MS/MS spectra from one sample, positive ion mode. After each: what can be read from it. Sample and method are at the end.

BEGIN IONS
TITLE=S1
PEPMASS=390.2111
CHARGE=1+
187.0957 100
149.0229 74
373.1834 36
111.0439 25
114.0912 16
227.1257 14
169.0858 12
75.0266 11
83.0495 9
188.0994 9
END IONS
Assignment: Composition C18H32NO8+; not identified further. Confidence 0.98. Observed at 530 s.
Peak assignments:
- 83.0495 C5H7O+
- 111.0439 C6H7O2+
- 149.0229 C8H5O3+
- 169.0858 C9H13O3+
- 187.0957 C9H15O4+

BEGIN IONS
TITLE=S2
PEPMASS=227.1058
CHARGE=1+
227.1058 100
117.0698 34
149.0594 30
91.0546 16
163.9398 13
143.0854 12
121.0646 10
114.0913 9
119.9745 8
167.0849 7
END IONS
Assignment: Composition C15H15O2+; not identified further. Confidence 1.00. Observed at 569 s.
Peak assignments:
- 91.0546 C7H7+ (C8H8O2 lost)
- 117.0698 C9H9+ (C6H6O2 lost)
- 121.0646 C8H9O+ (C7H6O lost)
- 143.0854 C11H11+ (C4H4O2 lost)
- 149.0594 C9H9O2+ (C6H6 lost)
- 167.0849 C13H11+ (C2H4O2 lost)
- 227.1058 C15H15O2+ (precursor)

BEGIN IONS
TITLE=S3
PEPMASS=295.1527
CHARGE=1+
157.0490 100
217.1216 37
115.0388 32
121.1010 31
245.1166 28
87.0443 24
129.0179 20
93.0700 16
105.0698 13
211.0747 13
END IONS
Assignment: Likely formula C16H22O5 ([M+H]+, ion C16H23O5+). Confidence 0.85. Observed at 528 s.
Peak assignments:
- 87.0443 C4H7O2+
- 93.0700 C7H9+
- 105.0698 C8H9+ (C8H14O5 lost)
- 115.0388 C5H7O3+ (C11H16O2 lost)
- 121.1010 C9H13+ (C7H10O5 lost)
- 129.0179 C5H5O4+ (C11H18O lost)
- 157.0490 C7H9O4+ (C9H14O lost)
- 211.0747 C14H11O2+ (C2H12O3 lost)
- 217.1216 C14H17O2+ (C2H6O3 lost)
- 245.1166 C15H17O3+ (CH6O2 lost)

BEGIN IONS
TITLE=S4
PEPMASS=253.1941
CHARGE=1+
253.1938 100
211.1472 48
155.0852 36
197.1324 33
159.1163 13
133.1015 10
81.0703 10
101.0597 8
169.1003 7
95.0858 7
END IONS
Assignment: Composition C19H25+; not identified further. Confidence 1.00. Observed at 581 s.
Peak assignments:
- 81.0703 C6H9+ (C13H16 lost)
- 95.0858 C7H11+ (C12H14 lost)
- 133.1015 C10H13+ (C9H12 lost)
- 155.0852 C12H11+ (C7H14 lost)
- 159.1163 C12H15+ (C7H10 lost)
- 169.1003 C13H13+ (C6H12 lost)
- 197.1324 C15H17+ (C4H8 lost)
- 211.1472 C16H19+ (C3H6 lost)
- 253.1938 C19H25+ (precursor)

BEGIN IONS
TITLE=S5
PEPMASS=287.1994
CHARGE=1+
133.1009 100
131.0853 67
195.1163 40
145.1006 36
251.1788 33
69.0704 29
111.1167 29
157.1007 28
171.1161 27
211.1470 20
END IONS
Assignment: Likely formula C19H26O2 ([M+H]+, ion C19H27O2+). Confidence 0.76. Observed at 539 s.
Peak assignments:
- 69.0704 C5H9+
- 111.1167 C8H15+ (C11H12O2 lost)
- 131.0853 C10H11+ (C9H16O2 lost)
- 133.1009 C10H13+ (C9H14O2 lost)
- 145.1006 C11H13+ (C8H14O2 lost)
- 157.1007 C12H13+ (C7H14O2 lost)
- 171.1161 C13H15+ (C6H12O2 lost)
- 211.1470 C16H19+ (C3H8O2 lost)
- 251.1788 C19H23+ (2 H2O lost)

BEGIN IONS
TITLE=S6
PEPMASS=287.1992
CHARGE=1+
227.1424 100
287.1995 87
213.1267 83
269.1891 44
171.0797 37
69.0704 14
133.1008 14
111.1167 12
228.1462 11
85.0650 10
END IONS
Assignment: Composition C19H27O2+; not identified further. Confidence 1.00. Observed at 560 s.
Peak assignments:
- 69.0704 C5H9+
- 85.0650 C5H9O+
- 111.1167 C8H15+ (C11H12O2 lost)
- 133.1008 C10H13+ (C9H14O2 lost)
- 171.0797 C12H11O+ (C7H16O lost)
- 213.1267 C15H17O+ (C4H10O lost)
- 227.1424 C16H19O+ (C3H8O lost)
- 269.1891 C19H25O+ (H2O lost)
- 287.1995 C19H27O2+ (precursor)

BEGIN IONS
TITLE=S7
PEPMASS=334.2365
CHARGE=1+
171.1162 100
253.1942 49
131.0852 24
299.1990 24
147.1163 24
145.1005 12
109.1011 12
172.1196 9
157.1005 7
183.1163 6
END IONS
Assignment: Likely formula C20H28O3 ([M+NH4]+, ion C20H32NO3+). Confidence 0.98. Observed at 539 s.
Chance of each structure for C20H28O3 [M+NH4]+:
- CC(C)(O)c1ccc2c(c1)CCC1C(C)(C(=O)O)CCCC21C 0.28
- Majusanic acid E, CC(CO)c1ccc2c(c1)CCC1C(C)(C(=O)O)CCCC21C 0.04
- not listed 0.68
Peak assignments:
- 109.1011 C8H13+
- 131.0852 C10H11+
- 145.1005 C11H13+ (C9H19NO3 lost)
- 147.1163 C11H15+ (C9H17NO3 lost)
- 157.1005 C12H13+ (C8H19NO3 lost)
- 171.1162 C13H15+ (C7H17NO3 lost)
- 183.1163 C14H15+ (C6H17NO3 lost)
- 253.1942 C19H25+ (CH7NO3 lost)
- 299.1990 C20H27O2+ (H2O + NH3 lost)

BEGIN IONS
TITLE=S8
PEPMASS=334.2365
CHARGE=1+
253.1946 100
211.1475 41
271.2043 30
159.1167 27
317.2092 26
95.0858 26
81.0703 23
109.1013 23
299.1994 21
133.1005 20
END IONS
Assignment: Likely formula C20H28O3 ([M+NH4]+, ion C20H32NO3+). Confidence 0.97. Observed at 571 s.
Chance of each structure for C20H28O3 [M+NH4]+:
- CC(C)(O)c1ccc2c(c1)CCC1C(C)(C(=O)O)CCCC21C 0.08
- CC(C)c1ccc2c(c1)C(O)CC1C(C)(C(=O)O)CCCC21C 0.07
- Majusanic acid E, CC(CO)c1ccc2c(c1)CCC1C(C)(C(=O)O)CCCC21C 0.03
- not listed 0.82
Peak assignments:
- 81.0703 C6H9+
- 95.0858 C7H11+
- 109.1013 C8H13+
- 133.1005 C10H13+
- 159.1167 C12H15+ (C8H17NO3 lost)
- 253.1946 C19H25+ (CH7NO3 lost)
- 271.2043 C19H27O+ (CH5NO2 lost)
- 299.1994 C20H27O2+ (H2O + NH3 lost)

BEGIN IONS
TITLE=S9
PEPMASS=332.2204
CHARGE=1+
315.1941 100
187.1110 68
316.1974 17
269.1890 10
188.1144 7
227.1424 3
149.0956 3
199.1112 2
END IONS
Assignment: Composition C20H30NO3+; not identified further. Confidence 0.98. Observed at 575 s.
Peak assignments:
- 187.1110 C13H15O+ (C7H15NO2 lost)
- 269.1890 C19H25O+ (CH5NO2 lost)
- 315.1941 C20H27O3+ (NH3 lost)

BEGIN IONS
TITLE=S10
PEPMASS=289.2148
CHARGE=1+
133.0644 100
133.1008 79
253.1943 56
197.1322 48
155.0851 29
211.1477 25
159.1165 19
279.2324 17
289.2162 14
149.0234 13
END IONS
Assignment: Composition C19H29O2+; not identified further. Confidence 1.00. Observed at 586 s.
Peak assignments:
- 133.0644 C9H9O+ (C10H20O lost)
- 133.1008 C10H13+ (C9H16O2 lost)
- 155.0851 C12H11+ (C7H18O2 lost)
- 159.1165 C12H15+ (C7H14O2 lost)
- 211.1477 C16H19+ (C3H10O2 lost)
- 253.1943 C19H25+ (2 H2O lost)
- 289.2162 C19H29O2+ (precursor)

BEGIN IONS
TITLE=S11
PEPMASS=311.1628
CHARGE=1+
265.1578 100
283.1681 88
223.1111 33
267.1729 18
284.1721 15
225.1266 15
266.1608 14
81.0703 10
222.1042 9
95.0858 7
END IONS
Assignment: Composition C20H23O3+; not identified further. Confidence 0.97. Observed at 591 s.
Peak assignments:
- 81.0703 C6H9+
- 95.0858 C7H11+
- 223.1111 C16H15O+ (C4H8O2 lost)
- 225.1266 C16H17O+ (C4H6O2 lost)
- 265.1578 C19H21O+ (CH2O2 lost)
- 267.1729 C19H23O+ (CO2 lost)
- 283.1681 C19H23O2+ (CO lost)

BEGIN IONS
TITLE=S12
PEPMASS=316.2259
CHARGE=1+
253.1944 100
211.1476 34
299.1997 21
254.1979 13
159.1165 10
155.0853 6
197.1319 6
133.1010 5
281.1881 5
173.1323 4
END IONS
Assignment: Composition C20H30NO2+; not identified further. Confidence 1.00. Observed at 557 s.
Peak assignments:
- 133.1010 C10H13+ (C10H17NO2 lost)
- 155.0853 C12H11+ (C8H19NO2 lost)
- 159.1165 C12H15+ (C8H15NO2 lost)
- 197.1319 C15H17+ (C5H13NO2 lost)
- 211.1476 C16H19+ (C4H11NO2 lost)
- 253.1944 C19H25+ (CH5NO2 lost)
- 299.1997 C20H27O2+ (NH3 lost)

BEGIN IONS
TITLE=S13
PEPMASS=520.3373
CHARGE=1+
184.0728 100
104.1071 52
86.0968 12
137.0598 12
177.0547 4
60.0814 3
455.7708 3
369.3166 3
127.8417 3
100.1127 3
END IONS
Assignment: Lipid: LPC 18:2 (C26H50NO7P, [M+H]+). The chain is known only by its carbons and double bonds. Observed at 545 s.
Peak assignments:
- 86.0968 C5H12N+
- 104.1071 C5H14NO+
- 137.0598 C8H9O2+
- 177.0547 C10H9O3+
- 184.0728 C5H15NO4P+

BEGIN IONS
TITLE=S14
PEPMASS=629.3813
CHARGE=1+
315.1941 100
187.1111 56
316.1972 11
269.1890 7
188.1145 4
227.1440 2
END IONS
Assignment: Composition C40H53O6+; not identified further. Class: Prenol lipids. Confidence 0.96. Observed at 575 s.
Peak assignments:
- 187.1111 C13H15O+
- 269.1890 C19H25O+
- 315.1941 C20H27O3+

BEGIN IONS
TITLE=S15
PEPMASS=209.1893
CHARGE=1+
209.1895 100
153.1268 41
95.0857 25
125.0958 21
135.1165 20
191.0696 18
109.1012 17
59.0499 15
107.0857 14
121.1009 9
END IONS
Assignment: Composition C14H25O+; not identified further. Confidence 1.00. Observed at 540 s.
Peak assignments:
- 59.0499 C3H7O+ (C11H18 lost)
- 95.0857 C7H11+ (C7H14O lost)
- 107.0857 C8H11+ (C6H14O lost)
- 109.1012 C8H13+ (C6H12O lost)
- 121.1009 C9H13+ (C5H12O lost)
- 125.0958 C8H13O+ (C6H12 lost)
- 135.1165 C10H15+ (C4H10O lost)
- 153.1268 C10H17O+ (C4H8 lost)
- 209.1895 C14H25O+ (precursor)

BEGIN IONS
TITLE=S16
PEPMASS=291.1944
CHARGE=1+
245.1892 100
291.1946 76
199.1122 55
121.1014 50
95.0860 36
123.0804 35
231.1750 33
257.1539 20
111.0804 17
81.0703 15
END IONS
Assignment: Composition C18H27O3+; not identified further. Confidence 1.00. Observed at 552 s.
Peak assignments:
- 81.0703 C6H9+
- 95.0860 C7H11+ (C11H16O3 lost)
- 111.0804 C7H11O+ (C11H16O2 lost)
- 121.1014 C9H13+ (C9H14O3 lost)
- 123.0804 C8H11O+ (C10H16O2 lost)
- 231.1750 C16H23O+ (C2H4O2 lost)
- 245.1892 C17H25O+ (CH2O2 lost)
- 257.1539 C17H21O2+ (CH6O lost)
- 291.1946 C18H27O3+ (precursor)

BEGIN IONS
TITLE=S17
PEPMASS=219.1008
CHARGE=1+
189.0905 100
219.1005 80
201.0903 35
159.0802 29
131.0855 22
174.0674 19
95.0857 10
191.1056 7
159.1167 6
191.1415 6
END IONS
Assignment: Composition C13H15O3+; not identified further. Confidence 1.00. Observed at 528 s.
Peak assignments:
- 95.0857 C7H11+ (C6H4O3 lost)
- 131.0855 C10H11+ (C3H4O3 lost)
- 159.0802 C11H11O+ (C2H4O2 lost)
- 174.0674 C11H10O2+•
- 189.0905 C12H13O2+ (CH2O lost)
- 191.1056 C12H15O2+ (CO lost)
- 201.0903 C13H13O2+ (H2O lost)
- 219.1005 C13H15O3+ (precursor)

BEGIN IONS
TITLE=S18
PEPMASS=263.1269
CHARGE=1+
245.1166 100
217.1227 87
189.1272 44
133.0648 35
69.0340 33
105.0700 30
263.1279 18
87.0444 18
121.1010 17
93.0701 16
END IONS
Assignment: Composition C15H19O4+; not identified further. Confidence 1.00. Observed at 530 s.
Peak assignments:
- 69.0340 C4H5O+ (C11H14O3 lost)
- 87.0444 C4H7O2+ (C11H12O2 lost)
- 93.0701 C7H9+ (C8H10O4 lost)
- 105.0700 C8H9+ (C7H10O4 lost)
- 121.1010 C9H13+ (C6H6O4 lost)
- 133.0648 C9H9O+ (C6H10O3 lost)
- 189.1272 C13H17O+ (C2H2O3 lost)
- 217.1227 C14H17O2+ (CH2O2 lost)
- 245.1166 C15H17O3+ (H2O lost)
- 263.1279 C15H19O4+ (precursor)

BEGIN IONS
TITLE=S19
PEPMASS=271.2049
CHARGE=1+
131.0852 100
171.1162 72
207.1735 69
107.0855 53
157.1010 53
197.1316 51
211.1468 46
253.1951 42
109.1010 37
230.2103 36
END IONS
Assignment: Composition C19H27O+; not identified further. Class: Prenol lipids. Confidence 1.00. Observed at 560 s.
Peak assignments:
- 107.0855 C8H11+ (C11H16O lost)
- 109.1010 C8H13+ (C11H14O lost)
- 131.0852 C10H11+ (C9H16O lost)
- 157.1010 C12H13+ (C7H14O lost)
- 171.1162 C13H15+ (C6H12O lost)
- 197.1316 C15H17+ (C4H10O lost)
- 207.1735 C14H23O+ (C5H4 lost)
- 253.1951 C19H25+ (H2O lost)

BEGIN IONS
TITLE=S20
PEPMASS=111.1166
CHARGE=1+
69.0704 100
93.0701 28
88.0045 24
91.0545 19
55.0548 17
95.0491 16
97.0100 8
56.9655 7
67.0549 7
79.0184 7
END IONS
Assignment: Composition C8H15+; not identified further. Confidence 1.00. Observed at 526 s.
Peak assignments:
- 55.0548 C4H7+ (C4H8 lost)
- 67.0549 C5H7+ (C3H8 lost)
- 69.0704 C5H9+ (C3H6 lost)

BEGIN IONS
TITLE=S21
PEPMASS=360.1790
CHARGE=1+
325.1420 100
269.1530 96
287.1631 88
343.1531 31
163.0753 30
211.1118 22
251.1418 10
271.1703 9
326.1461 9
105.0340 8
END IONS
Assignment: Likely formula C20H22O5 ([M+NH4]+, ion C20H26NO5+). Confidence 0.98. Observed at 536 s.
Peak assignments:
- 105.0340 C7H5O+
- 163.0753 C10H11O2+ (C10H15NO3 lost)
- 211.1118 C15H15O+ (C5H11NO4 lost)
- 251.1418 C18H19O+ (C2H7NO4 lost)
- 269.1530 C18H21O2+ (C2H5NO3 lost)
- 271.1703 C18H23O2+ (C2H3NO3 lost)
- 287.1631 C18H23O3+ (C2H3NO2 lost)
- 325.1420 C20H21O4+ (H2O + NH3 lost)
- 343.1531 C20H23O5+ (NH3 lost)

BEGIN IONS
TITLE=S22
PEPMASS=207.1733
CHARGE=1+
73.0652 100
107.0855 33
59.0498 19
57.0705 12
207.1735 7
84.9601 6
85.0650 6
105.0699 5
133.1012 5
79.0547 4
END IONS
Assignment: Composition C14H23O+; not identified further. Confidence 1.00. Observed at 591 s.
Peak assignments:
- 57.0705 C4H9+ (C10H14O lost)
- 59.0498 C3H7O+ (C11H16 lost)
- 73.0652 C4H9O+ (C10H14 lost)
- 85.0650 C5H9O+ (C9H14 lost)
- 105.0699 C8H9+ (C6H14O lost)
- 107.0855 C8H11+ (C6H12O lost)
- 133.1012 C10H13+ (C4H10O lost)
- 207.1735 C14H23O+ (precursor)

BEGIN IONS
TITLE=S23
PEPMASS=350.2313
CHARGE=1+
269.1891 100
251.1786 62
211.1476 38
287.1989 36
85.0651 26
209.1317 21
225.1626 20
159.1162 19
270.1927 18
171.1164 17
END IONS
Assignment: Composition C20H32NO4+; not identified further. Confidence 1.00. Observed at 533 s.
Peak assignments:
- 85.0651 C5H9O+
- 159.1162 C12H15+ (C8H17NO4 lost)
- 171.1164 C13H15+ (C7H17NO4 lost)
- 225.1626 C17H21+ (C3H11NO4 lost)
- 251.1786 C19H23+ (CH9NO4 lost)
- 269.1891 C19H25O+ (CH7NO3 lost)
- 287.1989 C19H27O2+ (CH5NO2 lost)

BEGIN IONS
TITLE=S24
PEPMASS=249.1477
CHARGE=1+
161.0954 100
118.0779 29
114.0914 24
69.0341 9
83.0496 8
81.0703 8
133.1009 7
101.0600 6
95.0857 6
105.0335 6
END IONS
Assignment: Likely formula C15H20O3 ([M+H]+, ion C15H21O3+). Confidence 0.94. Observed at 533 s.
Chance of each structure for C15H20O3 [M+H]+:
- ethyl 3-(4-tert-butylphenyl)-3-oxopropanoate, CCOC(=O)CC(=O)c1ccc(C(C)(C)C)cc1 0.08
- CC(C)(C)c1ccc(C(=O)OCC=CCO)cc1 (in silico) 0.08
- O=C(CCCCc1ccccc1)OCC=CCO (in silico) 0.03
- not listed 0.81
Peak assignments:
- 69.0341 C4H5O+ (C11H16O2 lost)
- 81.0703 C6H9+ (C9H12O3 lost)
- 83.0496 C5H7O+ (C10H14O2 lost)
- 95.0857 C7H11+ (C8H10O3 lost)
- 101.0600 C5H9O2+ (C10H12O lost)
- 105.0335 C7H5O+ (C8H16O2 lost)
- 118.0779 C9H10+•
- 133.1009 C10H13+ (C5H8O3 lost)
- 161.0954 C11H13O+ (C4H8O2 lost)

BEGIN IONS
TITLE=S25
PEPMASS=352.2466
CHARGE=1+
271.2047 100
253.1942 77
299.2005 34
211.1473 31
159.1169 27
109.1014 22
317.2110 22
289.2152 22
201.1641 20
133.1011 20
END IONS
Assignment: Composition C20H34NO4+; not identified further. Confidence 1.00. Observed at 544 s.
Peak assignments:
- 109.1014 C8H13+
- 133.1011 C10H13+
- 159.1169 C12H15+ (C8H19NO4 lost)
- 201.1641 C15H21+ (C5H13NO4 lost)
- 253.1942 C19H25+ (CH9NO4 lost)
- 271.2047 C19H27O+ (CH7NO3 lost)
- 289.2152 C19H29O2+ (CH5NO2 lost)
- 299.2005 C20H27O2+ (2 H2O + NH3 lost)
- 317.2110 C20H29O3+ (H2O + NH3 lost)

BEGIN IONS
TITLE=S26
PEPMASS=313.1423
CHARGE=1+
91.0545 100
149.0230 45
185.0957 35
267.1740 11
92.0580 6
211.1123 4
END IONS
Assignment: Composition C19H21O4+; not identified further. Class: Benzene and substituted derivatives. Confidence 1.00. Observed at 573 s.
Peak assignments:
- 91.0545 C7H7+
- 149.0230 C8H5O3+ (C11H16O lost)
- 185.0957 C13H13O+ (C6H8O3 lost)
- 211.1123 C15H15O+ (C4H6O3 lost)

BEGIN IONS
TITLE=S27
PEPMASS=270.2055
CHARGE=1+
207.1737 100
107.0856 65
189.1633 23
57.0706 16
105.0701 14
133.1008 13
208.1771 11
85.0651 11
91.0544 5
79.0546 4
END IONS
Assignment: Likely formula C15H24O3 ([M+NH4]+, ion C15H28NO3+). Confidence 0.98. Observed at 549 s.
Peak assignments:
- 57.0706 C4H9+
- 79.0546 C6H7+ (C9H21NO3 lost)
- 85.0651 C5H9O+ (C10H19NO2 lost)
- 91.0544 C7H7+ (C8H21NO3 lost)
- 105.0701 C8H9+ (C7H19NO3 lost)
- 107.0856 C8H11+ (C7H17NO3 lost)
- 133.1008 C10H13+ (C5H15NO3 lost)
- 189.1633 C14H21+ (CH7NO3 lost)
- 207.1737 C14H23O+ (CH5NO2 lost)

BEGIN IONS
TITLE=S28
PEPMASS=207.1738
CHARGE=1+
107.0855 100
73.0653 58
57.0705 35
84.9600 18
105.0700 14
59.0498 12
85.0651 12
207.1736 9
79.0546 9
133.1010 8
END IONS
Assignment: Composition C14H23O+; not identified further. Confidence 1.00. Observed at 551 s.
Peak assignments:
- 57.0705 C4H9+ (C10H14O lost)
- 59.0498 C3H7O+ (C11H16 lost)
- 73.0653 C4H9O+ (C10H14 lost)
- 79.0546 C6H7+ (C8H16O lost)
- 85.0651 C5H9O+ (C9H14 lost)
- 105.0700 C8H9+ (C6H14O lost)
- 107.0855 C8H11+ (C6H12O lost)
- 133.1010 C10H13+ (C4H10O lost)
- 207.1736 C14H23O+ (precursor)

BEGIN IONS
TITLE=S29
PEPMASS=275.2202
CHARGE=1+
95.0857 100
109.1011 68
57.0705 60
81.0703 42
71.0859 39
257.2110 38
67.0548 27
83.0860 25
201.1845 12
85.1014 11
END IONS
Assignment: [M+H]+ of MG 12:0, C15H30O4. Confidence 0.92. Observed at 576 s.
Peak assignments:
- 57.0705 C4H9+
- 67.0548 C5H7+
- 71.0859 C5H11+
- 81.0703 C6H9+ (C9H22O4 lost)
- 83.0860 C6H11+ (C9H20O4 lost)
- 85.1014 C6H13+ (C9H18O4 lost)
- 95.0857 C7H11+ (C8H20O4 lost)
- 109.1011 C8H13+ (C7H18O4 lost)
- 201.1845 C12H25O2+ (C3H6O2 lost)
- 257.2110 C15H29O3+ (H2O lost)

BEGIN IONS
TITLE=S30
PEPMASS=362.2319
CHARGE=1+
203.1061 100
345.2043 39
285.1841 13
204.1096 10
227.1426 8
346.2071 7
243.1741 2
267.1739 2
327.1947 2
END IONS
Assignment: Likely formula C21H28O4 ([M+NH4]+, ion C21H32NO4+). Class: Prenol lipids. Confidence 0.99. Observed at 543 s.
Chance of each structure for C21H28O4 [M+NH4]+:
- COC(=O)C1(C)CCCC2(C)c3cc(OC)c(C(C)=O)cc3CCC12 0.19
- Methyl 15-hydroxy-7-oxodehydroabietate, COC(=O)C1(C)CCCC2(C)c3ccc(C(C)(C)O)cc3C(=O)CC12 0.13
- COC(=O)C1(C)CCCC2(C)c3cc(O)c(C(C)C)cc3C(=O)CC12 0.05
- not listed 0.63
Peak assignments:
- 203.1061 C13H15O2+ (C8H17NO2 lost)
- 227.1426 C16H19O+ (C5H13NO3 lost)
- 285.1841 C19H25O2+ (C2H7NO2 lost)
- 345.2043 C21H29O4+ (NH3 lost)

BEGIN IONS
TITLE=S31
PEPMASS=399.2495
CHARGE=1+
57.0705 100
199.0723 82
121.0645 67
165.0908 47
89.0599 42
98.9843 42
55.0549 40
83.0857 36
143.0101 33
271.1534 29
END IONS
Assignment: Tentative: Tri(butoxyethyl)phosphate (C18H39O7P, [M+H]+), O=P(OCCOCCCC)(OCCOCCCC)OCCOCCCC, or a close isomer. Observed at 575 s.
Peak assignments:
- 55.0549 C4H7+
- 57.0705 C4H9+
- 83.0857 C6H11+
- 98.9843 H4O4P+
- 143.0101 C2H8O5P+
- 199.0723 C6H16O5P+

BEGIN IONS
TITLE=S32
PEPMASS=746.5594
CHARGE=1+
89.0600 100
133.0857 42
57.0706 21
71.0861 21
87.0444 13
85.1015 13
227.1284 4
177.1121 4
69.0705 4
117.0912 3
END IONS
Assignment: Likely formula C37H76O13 ([M+NH4]+, ion C37H80NO13+). Class: Organooxygen compounds. Confidence 0.96. Observed at 587 s.
Chance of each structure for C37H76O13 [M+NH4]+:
- CCCCCCCCCCCCCOCCOCCOCCOCCOCCOCCOCCOCCOCCOCCOCCOCCO 0.30
- CC(C)CCCCCCCCCCOCCOCCOCCOCCOCCOCCOCCOCCOCCOCCOCCOCCO 0.06
- not listed 0.64
Peak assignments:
- 57.0706 C4H9+
- 71.0861 C5H11+
- 85.1015 C6H13+
- 87.0444 C4H7O2+
- 89.0600 C4H9O2+
- 133.0857 C6H13O3+
- 227.1284 C12H19O4+

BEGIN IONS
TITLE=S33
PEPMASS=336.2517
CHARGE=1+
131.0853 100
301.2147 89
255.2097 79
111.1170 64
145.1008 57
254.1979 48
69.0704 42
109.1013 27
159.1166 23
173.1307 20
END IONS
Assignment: Likely formula C20H30O3 ([M+NH4]+, ion C20H34NO3+). Confidence 0.97. Observed at 560 s.
Peak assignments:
- 69.0704 C5H9+
- 109.1013 C8H13+
- 111.1170 C8H15+
- 131.0853 C10H11+
- 145.1008 C11H13+ (C9H21NO3 lost)
- 159.1166 C12H15+ (C8H19NO3 lost)
- 255.2097 C19H27+ (CH7NO3 lost)
- 301.2147 C20H29O2+ (H2O + NH3 lost)

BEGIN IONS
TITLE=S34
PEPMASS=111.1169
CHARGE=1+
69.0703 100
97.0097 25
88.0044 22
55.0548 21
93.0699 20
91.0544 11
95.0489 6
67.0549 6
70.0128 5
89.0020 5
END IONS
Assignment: Composition C8H15+; not identified further. Confidence 1.00. Observed at 549 s.
Peak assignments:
- 55.0548 C4H7+ (C4H8 lost)
- 67.0549 C5H7+ (C3H8 lost)
- 69.0703 C5H9+ (C3H6 lost)

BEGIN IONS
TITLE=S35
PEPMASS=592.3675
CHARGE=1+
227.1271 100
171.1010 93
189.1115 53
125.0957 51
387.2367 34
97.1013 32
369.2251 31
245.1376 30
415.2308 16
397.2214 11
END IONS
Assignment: Likely formula C29H50O11 ([M+NH4]+, ion C29H54NO11+). Confidence 0.98. Observed at 534 s.
Peak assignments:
- 97.1013 C7H13+
- 125.0957 C8H13O+
- 171.1010 C9H15O3+
- 189.1115 C9H17O4+
- 227.1271 C12H19O4+
- 245.1376 C12H21O5+
- 369.2251 C20H33O6+
- 387.2367 C20H35O7+
- 415.2308 C21H35O8+ (C8H19NO3 lost)

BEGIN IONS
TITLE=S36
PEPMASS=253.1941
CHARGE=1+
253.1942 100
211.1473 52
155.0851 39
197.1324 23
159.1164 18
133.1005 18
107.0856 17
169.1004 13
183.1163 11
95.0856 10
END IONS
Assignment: Composition C19H25+; not identified further. Confidence 1.00. Observed at 557 s.
Peak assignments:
- 95.0856 C7H11+ (C12H14 lost)
- 107.0856 C8H11+ (C11H14 lost)
- 133.1005 C10H13+ (C9H12 lost)
- 155.0851 C12H11+ (C7H14 lost)
- 159.1164 C12H15+ (C7H10 lost)
- 169.1004 C13H13+ (C6H12 lost)
- 183.1163 C14H15+ (C5H10 lost)
- 197.1324 C15H17+ (C4H8 lost)
- 211.1473 C16H19+ (C3H6 lost)
- 253.1942 C19H25+ (precursor)

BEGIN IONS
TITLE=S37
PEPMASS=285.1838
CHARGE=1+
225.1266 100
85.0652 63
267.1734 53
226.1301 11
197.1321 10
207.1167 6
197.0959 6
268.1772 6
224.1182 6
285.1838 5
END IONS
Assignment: Composition C19H25O2+; not identified further. Confidence 1.00. Observed at 549 s.
Peak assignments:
- 85.0652 C5H9O+
- 197.0959 C14H13O+ (C5H12O lost)
- 197.1321 C15H17+ (C4H8O2 lost)
- 207.1167 C16H15+ (C3H10O2 lost)
- 225.1266 C16H17O+ (C3H8O lost)
- 267.1734 C19H23O+ (H2O lost)
- 285.1838 C19H25O2+ (precursor)

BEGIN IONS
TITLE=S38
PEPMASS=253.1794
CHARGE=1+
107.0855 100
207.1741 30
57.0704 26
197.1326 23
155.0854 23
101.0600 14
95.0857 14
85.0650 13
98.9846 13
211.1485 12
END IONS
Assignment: Likely formula C15H24O3 ([M+H]+, ion C15H25O3+). Confidence 0.84. Observed at 550 s.
Peak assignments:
- 57.0704 C4H9+ (C11H16O3 lost)
- 85.0650 C5H9O+ (C10H16O2 lost)
- 95.0857 C7H11+ (C8H14O3 lost)
- 101.0600 C5H9O2+ (C10H16O lost)
- 107.0855 C8H11+ (C7H14O3 lost)
- 155.0854 C12H11+ (C3H14O3 lost)
- 207.1741 C14H23O+ (CH2O2 lost)

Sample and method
Listed for the study as a whole: Bacteria, Fungi
Mass spectrometer: Q Exactive Plus
Setting: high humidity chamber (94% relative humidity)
Material: building material coupon swab
Dataset: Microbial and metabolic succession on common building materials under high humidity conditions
Tags: metabolomics, built environment
